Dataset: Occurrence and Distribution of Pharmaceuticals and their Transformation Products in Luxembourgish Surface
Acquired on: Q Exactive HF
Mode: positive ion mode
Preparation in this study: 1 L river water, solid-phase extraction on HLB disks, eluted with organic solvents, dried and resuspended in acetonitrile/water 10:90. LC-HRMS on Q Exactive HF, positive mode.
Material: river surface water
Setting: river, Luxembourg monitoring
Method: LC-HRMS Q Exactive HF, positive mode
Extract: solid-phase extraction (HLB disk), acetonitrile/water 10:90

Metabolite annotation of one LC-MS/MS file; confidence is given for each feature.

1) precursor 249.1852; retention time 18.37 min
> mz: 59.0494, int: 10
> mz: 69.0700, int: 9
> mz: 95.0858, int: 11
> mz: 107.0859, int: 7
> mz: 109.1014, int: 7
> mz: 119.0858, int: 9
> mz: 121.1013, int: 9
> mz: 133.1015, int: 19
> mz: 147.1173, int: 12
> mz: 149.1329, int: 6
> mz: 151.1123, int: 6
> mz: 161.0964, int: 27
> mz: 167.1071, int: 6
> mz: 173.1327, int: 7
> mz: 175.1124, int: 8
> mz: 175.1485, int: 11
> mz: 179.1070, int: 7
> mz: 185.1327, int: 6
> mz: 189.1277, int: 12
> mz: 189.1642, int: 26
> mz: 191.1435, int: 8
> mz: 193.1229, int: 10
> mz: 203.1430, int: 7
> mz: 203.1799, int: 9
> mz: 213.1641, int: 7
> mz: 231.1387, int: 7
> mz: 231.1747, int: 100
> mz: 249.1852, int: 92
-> Likely formula C16H24O2 ([M+H]+, ion C16H25O2+). (p = 0.78).
Peak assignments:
  59.0494 C3H7O+ (loss of C13H18O)
  69.0700 C5H9+ (loss of C11H16O2)
  95.0858 C7H11+ (loss of C9H14O2)
  107.0859 C8H11+ (loss of C8H14O2)
  109.1014 C8H13+ (loss of C8H12O2)
  119.0858 C9H11+ (loss of C7H14O2)
  121.1013 C9H13+ (loss of C7H12O2)
  133.1015 C10H13+ (loss of C6H12O2)
  147.1173 C11H15+ (loss of C5H10O2)
  149.1329 C11H17+ (loss of C5H8O2)
  151.1123 C10H15O+ (loss of C6H10O)
  161.0964 C11H13O+ (loss of C5H12O)
  167.1071 C10H15O2+ (loss of C6H10)
  173.1327 C13H17+ (loss of C3H8O2)
  175.1124 C12H15O+ (loss of C4H10O)
  175.1485 C13H19+ (loss of C3H6O2)
  179.1070 C11H15O2+ (loss of C5H10)
  185.1327 C14H17+ (loss of C2H8O2)
  189.1277 C13H17O+ (loss of C3H8O)
  189.1642 C14H21+ (loss of C2H4O2)
  191.1435 C13H19O+ (loss of C3H6O)
  193.1229 C12H17O2+ (loss of C4H8)
  203.1430 C14H19O+ (loss of C2H6O)
  203.1799 C15H23+ (loss of CH2O2)
  213.1641 C16H21+ (loss of 2 H2O)
  231.1747 C16H23O+ (loss of H2O)
  249.1852 precursor

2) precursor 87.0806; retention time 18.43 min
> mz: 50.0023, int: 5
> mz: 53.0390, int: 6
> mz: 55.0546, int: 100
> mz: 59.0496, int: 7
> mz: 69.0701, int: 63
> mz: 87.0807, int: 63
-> Likely formula C5H10O ([M+H]+, ion C5H11O+). (p = 0.99).
Peak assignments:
  53.0390 C4H5+ (loss of CH6O)
  55.0546 C4H7+ (loss of CH4O)
  59.0496 C3H7O+ (loss of C2H4)
  69.0701 C5H9+ (loss of H2O)
  87.0807 precursor
Candidates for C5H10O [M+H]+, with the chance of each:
  Pentanal, CCCCC=O 6%
  2-Pentanone, CCCC(C)=O 5%
  Isovaleraldehyde, CC(C)CC=O 5%
  other 84%

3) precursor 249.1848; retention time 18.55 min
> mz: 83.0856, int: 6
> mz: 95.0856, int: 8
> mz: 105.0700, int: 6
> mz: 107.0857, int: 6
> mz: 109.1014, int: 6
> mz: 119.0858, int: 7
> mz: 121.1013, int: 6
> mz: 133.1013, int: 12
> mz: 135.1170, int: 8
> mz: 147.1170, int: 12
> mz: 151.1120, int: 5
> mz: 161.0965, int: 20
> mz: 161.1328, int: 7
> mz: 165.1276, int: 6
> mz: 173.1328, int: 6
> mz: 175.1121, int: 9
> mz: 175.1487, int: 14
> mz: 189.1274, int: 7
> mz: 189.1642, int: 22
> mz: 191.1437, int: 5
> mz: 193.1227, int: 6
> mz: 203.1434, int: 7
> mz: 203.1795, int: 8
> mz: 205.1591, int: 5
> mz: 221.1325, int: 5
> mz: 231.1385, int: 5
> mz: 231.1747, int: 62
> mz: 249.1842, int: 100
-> Likely formula C16H24O2 ([M+H]+, ion C16H25O2+). (p = 0.78).
Peak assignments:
  83.0856 C6H11+ (loss of C10H14O2)
  95.0856 C7H11+ (loss of C9H14O2)
  105.0700 C8H9+ (loss of C8H16O2)
  107.0857 C8H11+ (loss of C8H14O2)
  109.1014 C8H13+ (loss of C8H12O2)
  119.0858 C9H11+ (loss of C7H14O2)
  121.1013 C9H13+ (loss of C7H12O2)
  133.1013 C10H13+ (loss of C6H12O2)
  135.1170 C10H15+ (loss of C6H10O2)
  147.1170 C11H15+ (loss of C5H10O2)
  151.1120 C10H15O+ (loss of C6H10O)
  161.0965 C11H13O+ (loss of C5H12O)
  161.1328 C12H17+ (loss of C4H8O2)
  165.1276 C11H17O+ (loss of C5H8O)
  173.1328 C13H17+ (loss of C3H8O2)
  175.1121 C12H15O+ (loss of C4H10O)
  175.1487 C13H19+ (loss of C3H6O2)
  189.1274 C13H17O+ (loss of C3H8O)
  189.1642 C14H21+ (loss of C2H4O2)
  191.1437 C13H19O+ (loss of C3H6O)
  193.1227 C12H17O2+ (loss of C4H8)
  203.1434 C14H19O+ (loss of C2H6O)
  203.1795 C15H23+ (loss of CH2O2)
  205.1591 C14H21O+ (loss of C2H4O)
  231.1747 C16H23O+ (loss of H2O)
  249.1842 precursor

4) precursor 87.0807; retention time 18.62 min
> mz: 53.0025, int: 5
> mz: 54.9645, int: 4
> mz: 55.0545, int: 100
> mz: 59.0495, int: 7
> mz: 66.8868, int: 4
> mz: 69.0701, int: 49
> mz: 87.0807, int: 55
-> Likely formula C5H10O ([M+H]+, ion C5H11O+). (p = 0.98).
Peak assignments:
  55.0545 C4H7+ (loss of CH4O)
  59.0495 C3H7O+ (loss of C2H4)
  69.0701 C5H9+ (loss of H2O)
  87.0807 precursor
Candidates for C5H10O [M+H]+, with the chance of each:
  Pentanal, CCCCC=O 6%
  2-Pentanone, CCCC(C)=O 5%
  Isovaleraldehyde, CC(C)CC=O 5%
  other 84%

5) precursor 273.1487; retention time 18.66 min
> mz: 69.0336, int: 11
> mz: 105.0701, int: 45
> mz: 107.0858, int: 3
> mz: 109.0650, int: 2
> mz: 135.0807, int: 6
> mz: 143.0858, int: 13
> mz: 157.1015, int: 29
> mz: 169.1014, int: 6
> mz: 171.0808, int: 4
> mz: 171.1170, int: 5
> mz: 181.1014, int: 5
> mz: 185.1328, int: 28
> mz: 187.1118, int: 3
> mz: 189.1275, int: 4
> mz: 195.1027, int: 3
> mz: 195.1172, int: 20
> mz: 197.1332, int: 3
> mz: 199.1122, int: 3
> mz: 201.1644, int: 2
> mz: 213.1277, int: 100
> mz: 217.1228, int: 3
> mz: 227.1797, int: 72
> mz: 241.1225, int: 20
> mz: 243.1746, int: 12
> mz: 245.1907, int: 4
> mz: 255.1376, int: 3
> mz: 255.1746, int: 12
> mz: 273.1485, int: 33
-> The ion is C17H21O3+. (p = 0.99).
Peak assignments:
  69.0336 C4H5O+
  105.0701 C8H9+ (loss of C9H12O3)
  135.0807 C9H11O+ (loss of C8H10O2)
  143.0858 C11H11+ (loss of C6H10O3)
  157.1015 C12H13+ (loss of C5H8O3)
  169.1014 C13H13+ (loss of C4H8O3)
  171.1170 C13H15+ (loss of C4H6O3)
  181.1014 C14H13+ (loss of C3H8O3)
  185.1328 C14H17+ (loss of C3H4O3)
  195.1172 C15H15+ (loss of C2H6O3)
  213.1277 C15H17O+ (loss of C2H4O2)
  241.1225 C16H17O2+ (loss of CH4O)
  273.1485 precursor

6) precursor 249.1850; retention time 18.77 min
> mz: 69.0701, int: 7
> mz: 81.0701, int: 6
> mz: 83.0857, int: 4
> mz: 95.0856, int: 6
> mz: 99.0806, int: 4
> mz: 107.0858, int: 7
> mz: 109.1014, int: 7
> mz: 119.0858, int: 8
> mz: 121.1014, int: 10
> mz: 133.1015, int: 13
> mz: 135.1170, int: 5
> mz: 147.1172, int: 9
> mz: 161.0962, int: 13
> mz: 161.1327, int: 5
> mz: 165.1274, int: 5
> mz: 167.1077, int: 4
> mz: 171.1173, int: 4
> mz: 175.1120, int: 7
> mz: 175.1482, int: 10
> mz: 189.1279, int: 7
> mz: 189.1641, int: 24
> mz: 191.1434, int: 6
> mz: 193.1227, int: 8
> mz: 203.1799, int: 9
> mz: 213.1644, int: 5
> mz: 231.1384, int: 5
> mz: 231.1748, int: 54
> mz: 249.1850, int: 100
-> Likely formula C16H24O2 ([M+H]+, ion C16H25O2+). (p = 0.78).
Peak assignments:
  69.0701 C5H9+ (loss of C11H16O2)
  81.0701 C6H9+ (loss of C10H16O2)
  83.0857 C6H11+ (loss of C10H14O2)
  95.0856 C7H11+ (loss of C9H14O2)
  99.0806 C6H11O+ (loss of C10H14O)
  107.0858 C8H11+ (loss of C8H14O2)
  109.1014 C8H13+ (loss of C8H12O2)
  119.0858 C9H11+ (loss of C7H14O2)
  121.1014 C9H13+ (loss of C7H12O2)
  133.1015 C10H13+ (loss of C6H12O2)
  135.1170 C10H15+ (loss of C6H10O2)
  147.1172 C11H15+ (loss of C5H10O2)
  161.0962 C11H13O+ (loss of C5H12O)
  161.1327 C12H17+ (loss of C4H8O2)
  165.1274 C11H17O+ (loss of C5H8O)
  167.1077 C10H15O2+ (loss of C6H10)
  171.1173 C13H15+ (loss of C3H10O2)
  175.1120 C12H15O+ (loss of C4H10O)
  175.1482 C13H19+ (loss of C3H6O2)
  189.1279 C13H17O+ (loss of C3H8O)
  189.1641 C14H21+ (loss of C2H4O2)
  191.1434 C13H19O+ (loss of C3H6O)
  193.1227 C12H17O2+ (loss of C4H8)
  203.1799 C15H23+ (loss of CH2O2)
  213.1644 C16H21+ (loss of 2 H2O)
  231.1748 C16H23O+ (loss of H2O)
  249.1850 precursor

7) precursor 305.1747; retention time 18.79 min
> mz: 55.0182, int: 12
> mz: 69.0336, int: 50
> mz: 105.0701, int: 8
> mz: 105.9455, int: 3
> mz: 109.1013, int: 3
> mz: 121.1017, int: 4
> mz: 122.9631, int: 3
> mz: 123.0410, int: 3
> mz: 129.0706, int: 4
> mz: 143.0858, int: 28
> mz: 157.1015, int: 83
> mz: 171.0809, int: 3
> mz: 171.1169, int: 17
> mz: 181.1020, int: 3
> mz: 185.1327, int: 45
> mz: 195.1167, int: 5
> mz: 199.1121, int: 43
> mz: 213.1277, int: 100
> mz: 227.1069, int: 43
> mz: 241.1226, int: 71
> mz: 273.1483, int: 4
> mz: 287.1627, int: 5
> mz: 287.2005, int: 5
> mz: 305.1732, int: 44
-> The ion is C18H25O4+. (p = 0.99).
Peak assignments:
  55.0182 C3H3O+
  69.0336 C4H5O+
  105.0701 C8H9+
  129.0706 C10H9+ (loss of C8H16O4)
  143.0858 C11H11+ (loss of C7H14O4)
  157.1015 C12H13+ (loss of C6H12O4)
  171.1169 C13H15+ (loss of C5H10O4)
  185.1327 C14H17+ (loss of C4H8O4)
  195.1167 C15H15+ (loss of C3H10O4)
  199.1121 C14H15O+ (loss of C4H10O3)
  213.1277 C15H17O+ (loss of C3H8O3)
  227.1069 C15H15O2+ (loss of C3H10O2)
  241.1226 C16H17O2+ (loss of C2H8O2)
  273.1483 C17H21O3+ (loss of CH4O)
  305.1732 precursor

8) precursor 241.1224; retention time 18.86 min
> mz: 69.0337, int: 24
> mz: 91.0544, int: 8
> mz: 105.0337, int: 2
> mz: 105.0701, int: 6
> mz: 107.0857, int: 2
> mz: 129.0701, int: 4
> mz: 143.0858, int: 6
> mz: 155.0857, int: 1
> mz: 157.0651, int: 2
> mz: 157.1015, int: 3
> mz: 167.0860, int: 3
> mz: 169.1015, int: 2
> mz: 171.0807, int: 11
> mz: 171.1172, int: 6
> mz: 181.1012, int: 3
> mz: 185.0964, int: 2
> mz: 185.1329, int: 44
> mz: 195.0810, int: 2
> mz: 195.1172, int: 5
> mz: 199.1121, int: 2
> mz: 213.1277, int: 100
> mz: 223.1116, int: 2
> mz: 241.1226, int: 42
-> The ion is C16H17O2+. (p = 1.00).
Peak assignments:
  69.0337 C4H5O+ (loss of C12H12O)
  91.0544 C7H7+ (loss of C9H10O2)
  105.0701 C8H9+ (loss of C8H8O2)
  129.0701 C10H9+ (loss of C6H8O2)
  143.0858 C11H11+ (loss of C5H6O2)
  171.0807 C12H11O+ (loss of C4H6O)
  171.1172 C13H15+ (loss of C3H2O2)
  185.1329 C14H17+ (loss of C2O2)
  195.1172 C15H15+ (loss of CH2O2)
  213.1277 C15H17O+ (loss of CO)
  241.1226 precursor
